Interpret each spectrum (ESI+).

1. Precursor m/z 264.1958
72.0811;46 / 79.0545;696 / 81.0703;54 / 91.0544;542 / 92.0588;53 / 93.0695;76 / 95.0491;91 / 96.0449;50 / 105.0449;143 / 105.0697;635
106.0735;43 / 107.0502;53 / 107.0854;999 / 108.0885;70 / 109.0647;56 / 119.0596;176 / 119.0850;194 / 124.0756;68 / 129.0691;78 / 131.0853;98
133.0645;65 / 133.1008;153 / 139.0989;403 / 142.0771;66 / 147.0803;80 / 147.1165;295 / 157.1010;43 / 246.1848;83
Composition C16H26NO2+; not identified further. Confidence 1.00. Observed at 5.8 min.
Peaks:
m/z 72.0811 C4H10N+
m/z 79.0545 C6H7+
m/z 81.0703 C6H9+
m/z 91.0544 C7H7+
m/z 93.0695 C7H9+
m/z 95.0491 C6H7O+
m/z 96.0449 C5H6NO+
m/z 105.0697 C8H9+
m/z 107.0854 C8H11+
m/z 109.0647 C7H9O+
m/z 119.0850 C9H11+
m/z 124.0756 C7H10NO+
m/z 129.0691 C10H9+
m/z 131.0853 C10H11+
m/z 133.0645 C9H9O+
m/z 133.1008 C10H13+
m/z 147.0803 C10H11O+
m/z 147.1165 C11H15+
m/z 246.1848 C16H24NO+ (loss of H2O)

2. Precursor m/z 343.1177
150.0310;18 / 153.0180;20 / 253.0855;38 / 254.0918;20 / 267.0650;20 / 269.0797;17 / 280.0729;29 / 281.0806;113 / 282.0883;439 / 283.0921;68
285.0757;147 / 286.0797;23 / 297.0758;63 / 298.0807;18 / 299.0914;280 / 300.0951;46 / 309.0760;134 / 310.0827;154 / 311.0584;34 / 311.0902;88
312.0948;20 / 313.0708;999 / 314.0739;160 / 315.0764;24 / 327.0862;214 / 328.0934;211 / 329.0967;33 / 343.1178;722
Putatively Scutellarein tetramethyl ether (C19H18O6, [M+H]+): COc1ccc(-c2cc(=O)c3c(OC)c(OC)c(OC)cc3o2)cc1. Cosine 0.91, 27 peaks. Observed at 5.8 min.
Peaks:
m/z 153.0180 C7H5O4+
m/z 253.0855 C16H13O3+ (loss of C3H6O3)
m/z 267.0650 C16H11O4+ (loss of C3H8O2)
m/z 269.0797 C16H13O4+ (loss of C3H6O2)
m/z 281.0806 C17H13O4+ (loss of C2H6O2)
m/z 282.0883 C17H14O4+•
m/z 285.0757 C16H13O5+ (loss of C3H6O)
m/z 297.0758 C17H13O5+ (loss of C2H6O)
m/z 299.0914 C17H15O5+ (loss of C2H4O)
m/z 309.0760 C18H13O5+ (loss of CH6O)
m/z 310.0827 C18H14O5+•
m/z 311.0902 C18H15O5+ (loss of CH4O)
m/z 313.0708 C17H13O6+ (loss of C2H6)
m/z 327.0862 C18H15O6+ (loss of CH4)
m/z 328.0934 C18H16O6+•
m/z 343.1178 C19H19O6+ (precursor)

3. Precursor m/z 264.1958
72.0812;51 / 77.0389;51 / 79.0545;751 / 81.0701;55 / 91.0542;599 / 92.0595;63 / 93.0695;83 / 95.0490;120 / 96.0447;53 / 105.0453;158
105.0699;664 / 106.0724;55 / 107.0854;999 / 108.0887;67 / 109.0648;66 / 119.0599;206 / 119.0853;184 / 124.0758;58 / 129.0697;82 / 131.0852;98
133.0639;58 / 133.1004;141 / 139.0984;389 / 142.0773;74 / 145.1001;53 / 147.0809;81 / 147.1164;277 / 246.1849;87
Composition C16H26NO2+; not identified further. Confidence 1.00. Observed at 5.8 min.
Peaks:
m/z 72.0812 C4H10N+
m/z 77.0389 C6H5+
m/z 79.0545 C6H7+
m/z 81.0701 C6H9+
m/z 91.0542 C7H7+
m/z 93.0695 C7H9+
m/z 95.0490 C6H7O+
m/z 96.0447 C5H6NO+
m/z 105.0699 C8H9+
m/z 107.0854 C8H11+
m/z 109.0648 C7H9O+
m/z 119.0853 C9H11+
m/z 124.0758 C7H10NO+
m/z 129.0697 C10H9+
m/z 131.0852 C10H11+
m/z 133.0639 C9H9O+
m/z 133.1004 C10H13+
m/z 145.1001 C11H13+
m/z 147.0809 C10H11O+
m/z 147.1164 C11H15+
m/z 246.1849 C16H24NO+ (loss of H2O)

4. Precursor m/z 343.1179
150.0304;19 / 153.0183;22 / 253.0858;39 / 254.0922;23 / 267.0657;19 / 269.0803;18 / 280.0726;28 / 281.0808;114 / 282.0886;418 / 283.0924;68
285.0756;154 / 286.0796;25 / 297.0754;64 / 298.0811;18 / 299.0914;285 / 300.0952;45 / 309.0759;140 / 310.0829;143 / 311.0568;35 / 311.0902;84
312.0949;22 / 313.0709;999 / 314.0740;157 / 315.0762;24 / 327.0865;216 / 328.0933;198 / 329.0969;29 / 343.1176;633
Putatively Scutellarein tetramethyl ether (C19H18O6, [M+H]+): COc1ccc(-c2cc(=O)c3c(OC)c(OC)c(OC)cc3o2)cc1. Class: Flavonoids. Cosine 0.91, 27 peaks. Observed at 5.8 min.
Peaks:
m/z 153.0183 C7H5O4+
m/z 253.0858 C16H13O3+ (loss of C3H6O3)
m/z 267.0657 C16H11O4+ (loss of C3H8O2)
m/z 269.0803 C16H13O4+ (loss of C3H6O2)
m/z 281.0808 C17H13O4+ (loss of C2H6O2)
m/z 282.0886 C17H14O4+•
m/z 285.0756 C16H13O5+ (loss of C3H6O)
m/z 297.0754 C17H13O5+ (loss of C2H6O)
m/z 299.0914 C17H15O5+ (loss of C2H4O)
m/z 309.0759 C18H13O5+ (loss of CH6O)
m/z 310.0829 C18H14O5+•
m/z 311.0902 C18H15O5+ (loss of CH4O)
m/z 313.0709 C17H13O6+ (loss of C2H6)
m/z 327.0865 C18H15O6+ (loss of CH4)
m/z 328.0933 C18H16O6+•
m/z 343.1176 C19H19O6+ (precursor)

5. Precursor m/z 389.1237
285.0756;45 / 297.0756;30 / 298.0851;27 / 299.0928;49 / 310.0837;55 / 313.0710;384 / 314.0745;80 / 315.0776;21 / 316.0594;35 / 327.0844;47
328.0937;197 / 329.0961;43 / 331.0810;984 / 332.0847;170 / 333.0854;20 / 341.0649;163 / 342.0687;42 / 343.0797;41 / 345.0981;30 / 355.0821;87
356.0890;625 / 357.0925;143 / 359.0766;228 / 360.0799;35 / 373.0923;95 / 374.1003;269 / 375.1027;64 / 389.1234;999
[M+H]+ of C20H20O8. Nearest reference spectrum Artemetin, COc1ccc(-c2oc3cc(OC)c(OC)c(O)c3c(=O)c2OC)cc1OC; the fit is partial, so an isomer is as likely. (Flavonoids). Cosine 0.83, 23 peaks. Observed at 5.8 min.
Peaks:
m/z 285.0756 C16H13O5+
m/z 297.0756 C17H13O5+ (loss of C3H8O3)
m/z 313.0710 C17H13O6+ (loss of C3H8O2)
m/z 327.0844 C18H15O6+ (loss of C2H6O2)
m/z 328.0937 C18H16O6+•
m/z 331.0810 C17H15O7+ (loss of C3H6O)
m/z 341.0649 C18H13O7+ (loss of C2H8O)
m/z 343.0797 C18H15O7+ (loss of C2H6O)
m/z 345.0981 C18H17O7+ (loss of C2H4O)
m/z 355.0821 C19H15O7+ (loss of CH6O)
m/z 356.0890 C19H16O7+•
m/z 359.0766 C18H15O8+ (loss of C2H6)
m/z 373.0923 C19H17O8+ (loss of CH4)
m/z 374.1003 C19H18O8+•
m/z 389.1234 C20H21O8+ (precursor)

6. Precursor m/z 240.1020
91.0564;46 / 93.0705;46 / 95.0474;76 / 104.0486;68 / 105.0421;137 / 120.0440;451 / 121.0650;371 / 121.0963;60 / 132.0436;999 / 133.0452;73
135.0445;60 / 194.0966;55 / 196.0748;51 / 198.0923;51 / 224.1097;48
Composition C15H14NO2+; not identified further. Confidence 0.99. Observed at 6.2 min.
Peaks:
m/z 93.0705 C7H9+
m/z 104.0486 C7H6N+
m/z 120.0440 C7H6NO+
m/z 121.0650 C8H9O+
m/z 132.0436 C8H6NO+
m/z 135.0445 C8H7O2+
m/z 194.0966 C14H12N+ (loss of CH2O2)
m/z 196.0748 C13H10NO+ (loss of C2H4O)

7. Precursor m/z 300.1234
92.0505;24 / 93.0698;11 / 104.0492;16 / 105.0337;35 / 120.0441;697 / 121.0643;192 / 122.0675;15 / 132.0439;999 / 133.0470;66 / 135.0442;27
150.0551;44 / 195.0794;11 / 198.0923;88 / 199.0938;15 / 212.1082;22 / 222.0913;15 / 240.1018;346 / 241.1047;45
Ion C17H18NO4+, likely [M+H]+ of C17H17NO4; structure open. Confidence 0.88. Observed at 6.3 min.
Peaks:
m/z 120.0441 C7H6NO+
m/z 121.0643 C8H9O+
m/z 132.0439 C8H6NO+
m/z 150.0551 C8H8NO2+
m/z 240.1018 C15H14NO2+ (loss of C2H4O2)

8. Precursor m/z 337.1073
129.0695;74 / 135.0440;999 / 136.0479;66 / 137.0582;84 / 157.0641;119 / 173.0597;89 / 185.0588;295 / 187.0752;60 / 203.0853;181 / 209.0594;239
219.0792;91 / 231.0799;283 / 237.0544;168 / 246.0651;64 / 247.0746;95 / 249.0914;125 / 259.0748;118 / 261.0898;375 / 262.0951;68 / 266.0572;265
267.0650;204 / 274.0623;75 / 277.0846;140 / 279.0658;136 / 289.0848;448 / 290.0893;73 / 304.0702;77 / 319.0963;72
Composition C20H17O5+; not identified further. Confidence 1.00. Observed at 6.3 min.
Peaks:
m/z 129.0695 C10H9+
m/z 135.0440 C8H7O2+
m/z 157.0641 C11H9O+
m/z 173.0597 C11H9O2+
m/z 185.0588 C12H9O2+
m/z 187.0752 C12H11O2+
m/z 203.0853 C16H11+
m/z 209.0594 C14H9O2+
m/z 219.0792 C16H11O+
m/z 231.0799 C17H11O+
m/z 237.0544 C15H9O3+
m/z 247.0746 C17H11O2+ (loss of C3H6O3)
m/z 249.0914 C17H13O2+ (loss of C3H4O3)
m/z 259.0748 C18H11O2+ (loss of C2H6O3)
m/z 261.0898 C18H13O2+ (loss of C2H4O3)
m/z 266.0572 C16H10O4+•
m/z 267.0650 C16H11O4+ (loss of C4H6O)
m/z 277.0846 C18H13O3+ (loss of C2H4O2)
m/z 279.0658 C17H11O4+ (loss of C3H6O)
m/z 289.0848 C19H13O3+ (loss of CH4O2)
m/z 319.0963 C20H15O4+ (loss of H2O)

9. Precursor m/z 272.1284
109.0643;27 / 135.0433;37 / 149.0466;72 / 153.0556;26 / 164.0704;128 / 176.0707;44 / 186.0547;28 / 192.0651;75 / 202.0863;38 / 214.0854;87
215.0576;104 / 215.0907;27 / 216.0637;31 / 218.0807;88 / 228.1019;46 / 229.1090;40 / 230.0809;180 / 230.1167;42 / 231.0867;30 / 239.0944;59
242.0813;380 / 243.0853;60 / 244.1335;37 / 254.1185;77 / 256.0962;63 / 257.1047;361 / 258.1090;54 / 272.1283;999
Ion C16H18NO3+, likely [M+H]+ of C16H17NO3; structure open. Class: Quinolines and derivatives. Confidence 0.93. Observed at 6.3 min.
Peaks:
m/z 109.0643 C7H9O+
m/z 135.0433 C8H7O2+
m/z 149.0466 C8H7NO2+•
m/z 164.0704 C9H10NO2+
m/z 176.0707 C10H10NO2+ (loss of C6H8O)
m/z 186.0547 C11H8NO2+ (loss of C5H10O)
m/z 192.0651 C10H10NO3+ (loss of C6H8)
m/z 202.0863 C12H12NO2+ (loss of C4H6O)
m/z 214.0854 C13H12NO2+ (loss of C3H6O)
m/z 215.0576 C12H9NO3+•
m/z 218.0807 C12H12NO3+ (loss of C4H6)
m/z 228.1019 C14H14NO2+ (loss of C2H4O)
m/z 229.1090 C14H15NO2+•
m/z 230.0809 C13H12NO3+ (loss of C3H6)
m/z 230.1167 C14H16NO2+ (loss of C2H2O)
m/z 239.0944 C15H13NO2+•
m/z 242.0813 C14H12NO3+ (loss of C2H6)
m/z 244.1335 C15H18NO2+ (loss of CO)
m/z 256.0962 C15H14NO3+ (loss of CH4)
m/z 257.1047 C15H15NO3+•
m/z 272.1283 C16H18NO3+ (precursor)
Structure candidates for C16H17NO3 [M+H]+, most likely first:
9-methoxy-2,2,6-trimethylpyrano[3,2-c]quinolin-5-one, COc1ccc2c(c1)c1c(c(=O)n2C)C=CC(C)(C)O1: 21%
Zanthobungeanine, COc1cccc2c3c(c(=O)n(C)c12)C=CC(C)(C)O3: 11%
8-methoxy-2,2,6-trimethylpyrano[3,2-c]quinolin-5-one, COc1ccc2c3c(c(=O)n(C)c2c1)C=CC(C)(C)O3: 8%
9-(dimethylamino)-2,2-dimethylpyrano[3,2-c]chromen-5-one, CN(C)c1ccc2oc(=O)c3c(c2c1)OC(C)(C)C=C3: 3%
something else: 57%

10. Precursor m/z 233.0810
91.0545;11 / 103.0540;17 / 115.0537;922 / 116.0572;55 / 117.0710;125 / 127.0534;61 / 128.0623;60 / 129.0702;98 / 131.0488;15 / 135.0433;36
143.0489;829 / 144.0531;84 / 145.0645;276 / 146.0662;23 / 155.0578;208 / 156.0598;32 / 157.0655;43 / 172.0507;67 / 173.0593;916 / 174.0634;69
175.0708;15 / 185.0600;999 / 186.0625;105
Composition C13H13O4+; not identified further. Confidence 0.99. Observed at 6.3 min.
Peaks:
m/z 115.0537 C9H7+
m/z 127.0534 C10H7+
m/z 129.0702 C10H9+
m/z 143.0489 C10H7O+ (loss of C3H6O3)
m/z 145.0645 C10H9O+ (loss of C3H4O3)
m/z 157.0655 C11H9O+ (loss of C2H4O3)
m/z 173.0593 C11H9O2+ (loss of C2H4O2)
m/z 185.0600 C12H9O2+ (loss of CH4O2)

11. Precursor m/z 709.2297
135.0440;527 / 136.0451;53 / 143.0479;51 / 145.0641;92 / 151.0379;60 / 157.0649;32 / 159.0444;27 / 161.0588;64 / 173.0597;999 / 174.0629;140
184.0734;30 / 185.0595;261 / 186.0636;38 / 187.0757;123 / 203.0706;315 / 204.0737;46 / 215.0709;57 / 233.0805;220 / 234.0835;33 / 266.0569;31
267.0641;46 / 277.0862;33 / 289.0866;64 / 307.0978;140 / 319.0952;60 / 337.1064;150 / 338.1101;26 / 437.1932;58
Composition C40H37O12+; not identified further. Confidence 1.00. Observed at 6.3 min.
Peaks:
m/z 135.0440 C8H7O2+
m/z 145.0641 C10H9O+
m/z 151.0379 C8H7O3+
m/z 161.0588 C10H9O2+
m/z 173.0597 C11H9O2+
m/z 185.0595 C12H9O2+
m/z 187.0757 C12H11O2+
m/z 203.0706 C12H11O3+
m/z 215.0709 C13H11O3+
m/z 233.0805 C13H13O4+
m/z 267.0641 C16H11O4+
m/z 289.0866 C19H13O3+
m/z 319.0952 C20H15O4+
m/z 337.1064 C20H17O5+
m/z 437.1932 C26H29O6+
Structure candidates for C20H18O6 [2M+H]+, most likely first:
Sesamin, c1cc2c(cc1C1OCC3C(c4ccc5c(c4)OCO5)OCC13)OCO2: 30%
something else: 70%

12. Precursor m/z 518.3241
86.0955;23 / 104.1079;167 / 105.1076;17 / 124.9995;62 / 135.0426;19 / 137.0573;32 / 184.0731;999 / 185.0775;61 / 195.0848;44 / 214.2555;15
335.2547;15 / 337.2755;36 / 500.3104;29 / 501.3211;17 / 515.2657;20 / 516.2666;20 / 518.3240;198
Fragments are those of a lysophosphatidylcholine. Mass fits LPC 18:3, C26H48NO7P, as [M+H]+. Observed at 6.5 min.
Peaks:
m/z 124.9995 C2H6O4P+
m/z 184.0731 C5H15NO4P+
m/z 518.3240 C26H49NO7P+ (precursor)

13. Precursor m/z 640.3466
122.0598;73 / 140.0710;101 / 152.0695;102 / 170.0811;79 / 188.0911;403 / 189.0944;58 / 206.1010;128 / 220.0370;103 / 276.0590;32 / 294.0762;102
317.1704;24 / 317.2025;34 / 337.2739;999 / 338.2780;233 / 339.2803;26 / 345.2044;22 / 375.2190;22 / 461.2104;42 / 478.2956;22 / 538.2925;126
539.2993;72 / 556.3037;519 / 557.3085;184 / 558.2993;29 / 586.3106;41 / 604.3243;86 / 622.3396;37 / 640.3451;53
Ion C29H55NO12P+, likely [M+H]+ of C29H54NO12P; structure open. Confidence 0.98. Observed at 6.7 min.
Peaks:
m/z 122.0598 C7H8NO+
m/z 140.0710 C7H10NO2+
m/z 152.0695 C8H10NO2+
m/z 170.0811 C8H12NO3+
m/z 188.0911 C8H14NO4+
m/z 206.1010 C8H16NO5+
m/z 220.0370 C7H11NO5P+
m/z 294.0762 C17H12NO4+
m/z 337.2739 C21H37O3+
m/z 538.2925 C28H45NO7P+
m/z 556.3037 C28H47NO8P+ (loss of CH8O4)
m/z 604.3243 C29H51NO10P+ (loss of 2 H2O)
m/z 640.3451 C29H55NO12P+ (precursor)
Structure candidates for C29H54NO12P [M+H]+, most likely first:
CCCCCC=CCC=CCCCCCCCC(=O)OCC(O)COP(=O)(O)OCCNCC1(O)OCC(O)C(O)C1O: 44%
CCCCCC=CCC=CCCCCCCCC(=O)OC(CO)COP(=O)(O)OCCNCC1(O)OCC(O)C(O)C1O: 27%
Hexosyl LPE 18:2, CCCCCC=CCC=CCCCCCCCC(=O)OC(CO)COP(=O)(O)OCCNC1OC(CO)C(O)C(O)C1O: 6%
something else: 23%

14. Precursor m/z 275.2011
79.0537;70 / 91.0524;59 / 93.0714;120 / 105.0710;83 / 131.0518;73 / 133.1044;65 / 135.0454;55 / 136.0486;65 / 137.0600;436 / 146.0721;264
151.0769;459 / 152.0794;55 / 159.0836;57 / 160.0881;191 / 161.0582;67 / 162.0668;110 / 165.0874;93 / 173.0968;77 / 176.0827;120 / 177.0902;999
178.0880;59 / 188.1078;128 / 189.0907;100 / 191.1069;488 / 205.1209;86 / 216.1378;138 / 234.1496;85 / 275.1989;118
Composition C18H27O2+; not identified further. Confidence 0.99. Observed at 6.7 min.
Peaks:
m/z 79.0537 C6H7+
m/z 137.0600 C8H9O2+
m/z 146.0721 C10H10O+•
m/z 160.0881 C11H12O+•
m/z 162.0668 C10H10O2+•
m/z 173.0968 C12H13O+
m/z 176.0827 C11H12O2+•
m/z 177.0902 C11H13O2+ (loss of C7H14)
m/z 189.0907 C12H13O2+ (loss of C6H14)
m/z 191.1069 C12H15O2+ (loss of C6H12)
m/z 275.1989 C18H27O2+ (precursor)
Structure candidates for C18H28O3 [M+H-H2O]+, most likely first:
CCCCCCCC(O)C=Cc1ccc(OC)c(OC)c1 (in silico): 10%
something else: 90%

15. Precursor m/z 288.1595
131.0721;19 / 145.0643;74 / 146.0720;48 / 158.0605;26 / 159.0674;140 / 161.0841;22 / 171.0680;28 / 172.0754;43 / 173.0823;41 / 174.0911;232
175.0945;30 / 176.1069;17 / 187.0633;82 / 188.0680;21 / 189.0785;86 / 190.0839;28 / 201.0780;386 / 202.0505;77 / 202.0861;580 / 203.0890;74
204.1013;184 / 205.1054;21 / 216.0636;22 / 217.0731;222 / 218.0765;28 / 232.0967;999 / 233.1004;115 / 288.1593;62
Composition C17H22NO3+; not identified further. Confidence 1.00. Observed at 6.8 min.
Peaks:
m/z 145.0643 C10H9O+
m/z 159.0674 C10H9NO+•
m/z 172.0754 C11H10NO+
m/z 174.0911 C11H12NO+
m/z 201.0780 C12H11NO2+•
m/z 202.0505 C11H8NO3+ (loss of C6H14)
m/z 202.0861 C12H12NO2+ (loss of C5H10O)
m/z 204.1013 C12H14NO2+ (loss of C5H8O)
m/z 217.0731 C12H11NO3+•
m/z 232.0967 C13H14NO3+ (loss of C4H8)
m/z 288.1593 C17H22NO3+ (precursor)
Structure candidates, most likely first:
COc1c(CC=C(C)C)c(=O)n(C)c2c(OC)cccc12 as [M+H]+: 12%
Lunacridine, COc1c(CC(O)C(C)C)c(=O)n(C)c2c(OC)cccc12 as [M+H-H2O]+: 11%
2,4,8-trimethoxy-3-(3-methylbut-2-enyl)quinoline, COc1nc2c(OC)cccc2c(OC)c1CC=C(C)C as [M+H]+: 4%
something else: 73%

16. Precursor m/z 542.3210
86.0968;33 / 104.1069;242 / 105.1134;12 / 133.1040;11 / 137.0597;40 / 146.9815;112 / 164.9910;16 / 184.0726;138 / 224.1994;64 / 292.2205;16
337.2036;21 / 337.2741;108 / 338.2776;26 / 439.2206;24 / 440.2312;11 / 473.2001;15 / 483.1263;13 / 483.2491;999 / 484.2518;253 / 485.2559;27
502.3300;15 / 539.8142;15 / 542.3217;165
Ion C26H50NNaO7P+, likely [M+Na]+ of C26H50NO7P; structure open. Class: Glycerophospholipids. Confidence 0.99. Observed at 6.8 min.
Peaks:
m/z 104.1069 C5H14NO+
m/z 146.9815 C2H5NaO4P+
m/z 337.2741 C21H37O3+
m/z 483.2491 C23H41NaO7P+ (loss of C3H9N)
m/z 542.3217 C26H50NNaO7P+ (precursor)

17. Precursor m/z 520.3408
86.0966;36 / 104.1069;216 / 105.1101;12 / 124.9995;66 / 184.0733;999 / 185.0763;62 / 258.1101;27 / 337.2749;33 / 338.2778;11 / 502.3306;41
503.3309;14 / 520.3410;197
Lipid: LPC 18:2 (C26H50NO7P, [M+H]+). Observed at 6.8 min.
Peaks:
m/z 104.1069 C5H14NO+
m/z 124.9995 C2H6O4P+
m/z 184.0733 C5H15NO4P+
m/z 502.3306 C26H49NO6P+ (loss of H2O)
m/z 520.3410 C26H51NO7P+ (precursor)

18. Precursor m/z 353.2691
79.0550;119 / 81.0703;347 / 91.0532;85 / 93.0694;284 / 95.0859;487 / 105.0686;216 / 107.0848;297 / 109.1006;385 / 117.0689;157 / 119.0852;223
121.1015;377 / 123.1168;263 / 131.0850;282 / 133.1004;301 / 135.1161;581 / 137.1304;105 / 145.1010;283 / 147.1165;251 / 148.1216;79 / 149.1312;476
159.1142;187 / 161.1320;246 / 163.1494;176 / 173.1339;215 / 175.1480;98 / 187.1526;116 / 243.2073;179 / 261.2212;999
[M+H]+ of MG 18:3, C21H36O4. Confidence 0.92. Observed at 6.9 min.
Peaks:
m/z 79.0550 C6H7+
m/z 81.0703 C6H9+
m/z 91.0532 C7H7+
m/z 93.0694 C7H9+
m/z 95.0859 C7H11+
m/z 107.0848 C8H11+
m/z 109.1006 C8H13+
m/z 117.0689 C9H9+
m/z 119.0852 C9H11+
m/z 121.1015 C9H13+
m/z 123.1168 C9H15+
m/z 131.0850 C10H11+
m/z 133.1004 C10H13+
m/z 135.1161 C10H15+
m/z 145.1010 C11H13+
m/z 147.1165 C11H15+
m/z 161.1320 C12H17+
m/z 175.1480 C13H19+
m/z 261.2212 C18H29O+ (loss of C3H8O3)

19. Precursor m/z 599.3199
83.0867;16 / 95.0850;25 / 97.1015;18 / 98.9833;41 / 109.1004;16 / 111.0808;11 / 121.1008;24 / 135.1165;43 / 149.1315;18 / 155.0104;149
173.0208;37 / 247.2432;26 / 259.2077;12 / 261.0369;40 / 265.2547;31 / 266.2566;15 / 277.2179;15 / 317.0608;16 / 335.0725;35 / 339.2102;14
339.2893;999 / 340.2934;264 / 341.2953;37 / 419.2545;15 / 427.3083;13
Ion C27H52O12P+, likely [M+H]+ of C27H51O12P; structure open. Class: Glycerophospholipids. Confidence 0.99. Observed at 6.9 min.
Peaks:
m/z 98.9833 H4O4P+
m/z 135.1165 C10H15+
m/z 155.0104 C3H8O5P+
m/z 261.0369 C6H14O9P+
m/z 339.2893 C21H39O3+

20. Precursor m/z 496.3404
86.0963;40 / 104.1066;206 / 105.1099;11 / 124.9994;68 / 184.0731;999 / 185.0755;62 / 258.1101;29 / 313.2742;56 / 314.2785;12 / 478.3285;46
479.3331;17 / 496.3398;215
Lipid: LPC 16:0 (C24H50NO7P, [M+H]+). Observed at 7.0 min.
Peaks:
m/z 86.0963 C5H12N+
m/z 104.1066 C5H14NO+
m/z 124.9994 C2H6O4P+
m/z 184.0731 C5H15NO4P+
m/z 313.2742 C19H37O3+
m/z 478.3285 C24H49NO6P+ (loss of H2O)
m/z 496.3398 C24H51NO7P+ (precursor)

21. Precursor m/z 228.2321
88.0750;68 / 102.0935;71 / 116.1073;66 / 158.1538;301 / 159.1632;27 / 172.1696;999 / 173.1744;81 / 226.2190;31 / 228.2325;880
Ion C14H30NO+, likely [M+H]+ of C14H29NO; structure open. Class: Fatty Acyls. Confidence 0.99. Observed at 7.0 min.
Peaks:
m/z 88.0750 C4H10NO+
m/z 116.1073 C6H14NO+
m/z 158.1538 C9H20NO+ (loss of C5H10)
m/z 172.1696 C10H22NO+ (loss of C4H8)
m/z 228.2325 C14H30NO+ (precursor)
Structure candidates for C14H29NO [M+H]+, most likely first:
N-butyldecanamide, CCCCCCCCCC(=O)NCCCC: 23%
something else: 77%

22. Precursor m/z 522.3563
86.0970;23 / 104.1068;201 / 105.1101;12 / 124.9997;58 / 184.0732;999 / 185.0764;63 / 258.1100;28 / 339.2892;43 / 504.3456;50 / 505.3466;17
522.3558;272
LPC 18:1, C26H52NO7P, [M+H]+; lysophosphatidylcholine by its class-specific fragments. Observed at 7.2 min.
Peaks:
m/z 104.1068 C5H14NO+
m/z 124.9997 C2H6O4P+
m/z 184.0732 C5H15NO4P+
m/z 339.2892 C21H39O3+
m/z 504.3456 C26H51NO6P+ (loss of H2O)
m/z 522.3558 C26H53NO7P+ (precursor)

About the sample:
Source given for the study: food metagenome
MS platform: maXis
Sample: setting: solid material, frozen; food category: food_source_plant; method: C18 reverse phase UHPLC, ESI positive, Bruker maXis impact HD; extract: ethanol-water (19:1); material: Other_vegetables_spices_mix_NFS
Data set: GFOP - Food - Beverage - Data set 1
